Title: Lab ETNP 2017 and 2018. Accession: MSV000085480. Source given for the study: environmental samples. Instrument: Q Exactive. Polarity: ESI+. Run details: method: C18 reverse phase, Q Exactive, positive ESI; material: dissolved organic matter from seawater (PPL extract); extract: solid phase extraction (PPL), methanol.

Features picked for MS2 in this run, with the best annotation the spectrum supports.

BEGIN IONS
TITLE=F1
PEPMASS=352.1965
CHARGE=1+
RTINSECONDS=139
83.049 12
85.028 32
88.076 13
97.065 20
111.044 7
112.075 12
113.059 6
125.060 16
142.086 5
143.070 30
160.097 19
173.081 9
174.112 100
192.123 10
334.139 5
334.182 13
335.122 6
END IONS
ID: Tentative composition C15H30NO8+. Estimated probability 0.90.
Peaks: 83.049 C5H7O+ | 85.028 C4H5O2+ | 88.076 C4H10NO+ | 97.065 C6H9O+ | 111.044 C6H7O2+ | 112.075 C6H10NO+ | 113.059 C6H9O2+ | 125.060 C7H9O2+ | 142.086 C7H12NO2+ | 143.070 C7H11O3+ | 160.097 C7H14NO3+ loss of C8H16O5 | 173.081 C8H13O4+ loss of C7H17NO4 | 174.112 C8H16NO3+ loss of C7H14O5 | 192.123 C8H18NO4+ loss of C7H12O4

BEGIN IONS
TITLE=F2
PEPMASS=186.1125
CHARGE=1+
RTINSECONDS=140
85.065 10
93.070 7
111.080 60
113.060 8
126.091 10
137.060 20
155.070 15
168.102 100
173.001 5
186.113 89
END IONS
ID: The ion is C9H16NO3+. Estimated probability 1.00.
Peaks: 85.065 C5H9O+ loss of C4H7NO2 | 93.070 C7H9+ loss of C2H7NO3 | 111.080 C7H11O+ loss of C2H5NO2 | 113.060 C6H9O2+ loss of C3H7NO | 126.091 C7H12NO+ loss of C2H4O2 | 137.060 C8H9O2+ loss of CH7NO | 155.070 C8H11O3+ loss of CH5N | 168.102 C9H14NO2+ loss of H2O | 186.113 C9H16NO3+ precursor

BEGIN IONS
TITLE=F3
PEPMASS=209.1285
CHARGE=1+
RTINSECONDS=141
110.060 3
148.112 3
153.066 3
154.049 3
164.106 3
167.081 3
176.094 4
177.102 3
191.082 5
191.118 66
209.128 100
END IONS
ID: The ion is C11H17N2O2+. Estimated probability 0.99.
Peaks: 110.060 C6H8NO+ loss of C5H9NO | 148.112 C10H14N+ loss of CH3NO2 | 153.066 C7H9N2O2+ loss of C4H8 | 164.106 C10H14NO+ loss of CH3NO | 167.081 C8H11N2O2+ loss of C3H6 | 177.102 C10H13N2O+ loss of CH4O | 191.118 C11H15N2O+ loss of H2O | 209.128 C11H17N2O2+ precursor

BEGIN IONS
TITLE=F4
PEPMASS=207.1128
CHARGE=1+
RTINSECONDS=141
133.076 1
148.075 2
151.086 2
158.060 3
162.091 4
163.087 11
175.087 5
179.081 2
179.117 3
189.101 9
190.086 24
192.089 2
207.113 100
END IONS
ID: The ion is C11H15N2O2+. Estimated probability 0.99.
Peaks: 133.076 C8H9N2+ loss of C3H6O2 | 148.075 C9H10NO+ loss of C2H5NO | 151.086 C8H11N2O+ loss of C3H4O | 158.060 C10H8NO+ loss of CH7NO | 162.091 C10H12NO+ loss of CH3NO | 163.087 C9H11N2O+ loss of C2H4O | 175.087 C10H11N2O+ loss of CH4O | 179.081 C9H11N2O2+ loss of C2H4 | 179.117 C10H15N2O+ loss of CO | 190.086 C11H12NO2+ loss of NH3 | 207.113 C11H15N2O2+ precursor

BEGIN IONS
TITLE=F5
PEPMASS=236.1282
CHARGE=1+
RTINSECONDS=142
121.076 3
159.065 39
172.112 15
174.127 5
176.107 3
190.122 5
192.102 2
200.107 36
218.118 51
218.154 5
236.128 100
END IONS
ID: The ion is C13H18NO3+. Estimated probability 0.99.
Peaks: 172.112 C12H14N+ loss of CH2O2 + H2O | 174.127 C12H16N+ loss of CH2O3 | 176.107 C11H14NO+ loss of C2H4O2 | 190.122 C12H16NO+ loss of CH2O2 | 192.102 C11H14NO2+ loss of C2H4O | 200.107 C13H14NO+ loss of 2 H2O | 218.118 C13H16NO2+ loss of H2O | 236.128 C13H18NO3+ precursor

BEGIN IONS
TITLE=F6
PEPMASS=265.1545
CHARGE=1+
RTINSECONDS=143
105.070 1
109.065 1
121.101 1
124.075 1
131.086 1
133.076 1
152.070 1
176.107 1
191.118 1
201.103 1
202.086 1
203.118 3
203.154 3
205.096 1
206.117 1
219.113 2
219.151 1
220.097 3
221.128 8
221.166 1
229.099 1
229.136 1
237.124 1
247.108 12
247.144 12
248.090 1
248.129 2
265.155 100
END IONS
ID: The ion is C14H21N2O3+. Estimated probability 0.99.
Peaks: 105.070 C8H9+ loss of C6H12N2O3 | 109.065 C7H9O+ loss of C7H12N2O2 | 121.101 C9H13+ loss of C5H8N2O3 | 124.075 C7H10NO+ loss of C7H11NO2 | 131.086 C10H11+ loss of C4H10N2O3 | 133.076 C8H9N2+ loss of C6H12O3 | 152.070 C8H10NO2+ loss of C6H11NO | 176.107 C11H14NO+ loss of C3H7NO2 | 191.118 C11H15N2O+ loss of C3H6O2 | 201.103 C12H13N2O+ loss of C2H8O2 | 202.086 C12H12NO2+ loss of C2H9NO | 203.118 C12H15N2O+ loss of C2H6O2 | 203.154 C13H19N2+ loss of CH2O3 | 205.096 C11H13N2O2+ loss of C3H8O | 206.117 C12H16NO2+ loss of C2H5NO | 219.113 C12H15N2O2+ loss of C2H6O | 220.097 C12H14NO3+ loss of C2H7N | 221.128 C12H17N2O2+ loss of C2H4O | 221.166 C13H21N2O+ loss of CO2 | 237.124 C12H17N2O3+ loss of C2H4 | 247.144 C14H19N2O2+ loss of H2O | 248.129 C14H18NO3+ loss of NH3 | 265.155 C14H21N2O3+ precursor

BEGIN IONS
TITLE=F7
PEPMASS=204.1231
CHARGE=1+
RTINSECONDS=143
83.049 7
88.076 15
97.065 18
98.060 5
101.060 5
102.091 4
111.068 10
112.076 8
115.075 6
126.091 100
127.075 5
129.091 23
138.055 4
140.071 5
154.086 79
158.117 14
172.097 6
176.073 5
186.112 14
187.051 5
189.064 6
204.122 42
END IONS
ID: The ion is C9H18NO4+. Estimated probability 1.00.
Peaks: 83.049 C5H7O+ loss of C4H11NO3 | 88.076 C4H10NO+ loss of C5H8O3 | 97.065 C6H9O+ loss of C3H9NO3 | 98.060 C5H8NO+ loss of C4H10O3 | 101.060 C5H9O2+ loss of C4H9NO2 | 102.091 C5H12NO+ loss of C4H6O3 | 112.076 C6H10NO+ loss of C3H8O3 | 115.075 C6H11O2+ loss of C3H7NO2 | 126.091 C7H12NO+ loss of C2H6O3 | 127.075 C7H11O2+ loss of C2H7NO2 | 129.091 C7H13O2+ loss of C2H5NO2 | 138.055 C7H8NO2+ loss of C2H10O2 | 140.071 C7H10NO2+ loss of C2H8O2 | 154.086 C8H12NO2+ loss of CH6O2 | 158.117 C8H16NO2+ loss of CH2O2 | 172.097 C8H14NO3+ loss of CH4O | 186.112 C9H16NO3+ loss of H2O | 204.122 C9H18NO4+ precursor

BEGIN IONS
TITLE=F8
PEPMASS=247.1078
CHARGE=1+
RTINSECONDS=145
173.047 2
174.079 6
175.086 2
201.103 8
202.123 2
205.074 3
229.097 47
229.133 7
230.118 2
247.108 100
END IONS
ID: The ion is C13H15N2O3+. Estimated probability 1.00.
Peaks: 174.079 C10H10N2O+• | 175.086 C10H11N2O+ loss of C3H4O2 | 201.103 C12H13N2O+ loss of CH2O2 | 229.097 C13H13N2O2+ loss of H2O | 247.108 C13H15N2O3+ precursor

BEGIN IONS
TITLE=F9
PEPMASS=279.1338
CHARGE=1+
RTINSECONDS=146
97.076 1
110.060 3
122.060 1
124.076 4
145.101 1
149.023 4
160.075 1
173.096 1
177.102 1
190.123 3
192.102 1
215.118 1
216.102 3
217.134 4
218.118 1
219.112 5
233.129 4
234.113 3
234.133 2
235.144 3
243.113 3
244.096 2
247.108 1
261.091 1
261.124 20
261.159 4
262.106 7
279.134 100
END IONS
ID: The ion is C14H19N2O4+. Estimated probability 0.95.
Peaks: 97.076 C5H9N2+ loss of C9H10O4 | 110.060 C6H8NO+ loss of C8H11NO3 | 122.060 C7H8NO+ loss of C7H11NO3 | 124.076 C7H10NO+ loss of C7H9NO3 | 145.101 C11H13+ loss of C3H6N2O4 | 149.023 C8H5O3+ loss of C6H14N2O | 160.075 C10H10NO+ loss of C4H9NO3 | 173.096 C12H13O+ loss of C2H6N2O3 | 177.102 C10H13N2O+ loss of C4H6O3 | 190.123 C12H16NO+ loss of C2H3NO3 | 192.102 C11H14NO2+ loss of C3H5NO2 | 215.118 C13H15N2O+ loss of CH2O2 + H2O | 216.102 C13H14NO2+ loss of CH5NO2 | 217.134 C13H17N2O+ loss of CH2O3 | 218.118 C13H16NO2+ loss of CH3NO2 | 219.112 C12H15N2O2+ loss of C2H4O2 | 233.129 C13H17N2O2+ loss of CH2O2 | 234.113 C13H16NO3+ loss of CH3NO | 235.144 C13H19N2O2+ loss of CO2 | 243.113 C14H15N2O2+ loss of 2 H2O | 244.096 C14H14NO3+ loss of H2O + NH3 | 247.108 C13H15N2O3+ loss of CH4O | 261.124 C14H17N2O3+ loss of H2O | 279.134 C14H19N2O4+ precursor

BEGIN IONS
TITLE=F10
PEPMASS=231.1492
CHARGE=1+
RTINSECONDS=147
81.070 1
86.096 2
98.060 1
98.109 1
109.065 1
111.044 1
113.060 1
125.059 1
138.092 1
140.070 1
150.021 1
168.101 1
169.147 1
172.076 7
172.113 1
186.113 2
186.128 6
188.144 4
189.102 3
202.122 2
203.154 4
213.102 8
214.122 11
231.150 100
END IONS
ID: The ion is C14H19N2O+. Estimated probability 0.97.
Peaks: 81.070 C6H9+ loss of C8H10N2O | 86.096 C5H12N+ loss of C9H7NO | 98.060 C5H8NO+ loss of C9H11N | 109.065 C7H9O+ loss of C7H10N2 | 138.092 C8H12NO+ loss of C6H7N | 172.076 C11H10NO+ loss of C3H9N | 172.113 C12H14N+ loss of C2H5NO | 186.128 C13H16N+ loss of CH3NO | 188.144 C13H18N+ loss of HNCO | 189.102 C11H13N2O+ loss of C3H6 | 202.122 C13H16NO+ loss of CH3N | 203.154 C13H19N2+ loss of CO | 214.122 C14H16NO+ loss of NH3 | 231.150 C14H19N2O+ precursor

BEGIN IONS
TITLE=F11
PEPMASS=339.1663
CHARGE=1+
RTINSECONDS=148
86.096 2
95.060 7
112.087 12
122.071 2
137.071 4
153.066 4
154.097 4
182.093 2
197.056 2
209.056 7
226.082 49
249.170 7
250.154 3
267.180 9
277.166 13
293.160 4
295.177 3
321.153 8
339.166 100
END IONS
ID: Tentative composition C15H23N4O5+. Estimated probability 0.81.
Peaks: 86.096 C5H12N+ | 95.060 C5H7N2+ | 112.087 C5H10N3+ | 122.071 C6H8N3+ | 137.071 C7H9N2O+ | 153.066 C7H9N2O2+ loss of C8H14N2O3 | 154.097 C7H12N3O+ loss of C8H11NO4 | 182.093 C8H12N3O2+ loss of C7H11NO3 | 197.056 C8H9N2O4+ loss of C7H14N2O | 209.056 C9H9N2O4+ loss of C6H14N2O | 226.082 C9H12N3O4+ loss of C6H11NO | 249.170 C13H21N4O+ loss of C2H2O4 | 250.154 C13H20N3O2+ loss of C2H3NO3 | 277.166 C14H21N4O2+ loss of CH2O3 | 293.160 C14H21N4O3+ loss of CH2O2 | 295.177 C14H23N4O3+ loss of CO2 | 339.166 C15H23N4O5+ precursor

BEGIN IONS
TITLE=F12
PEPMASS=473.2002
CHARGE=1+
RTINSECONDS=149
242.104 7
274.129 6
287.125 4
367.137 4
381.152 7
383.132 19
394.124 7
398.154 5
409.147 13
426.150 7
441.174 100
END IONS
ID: Not annotated.
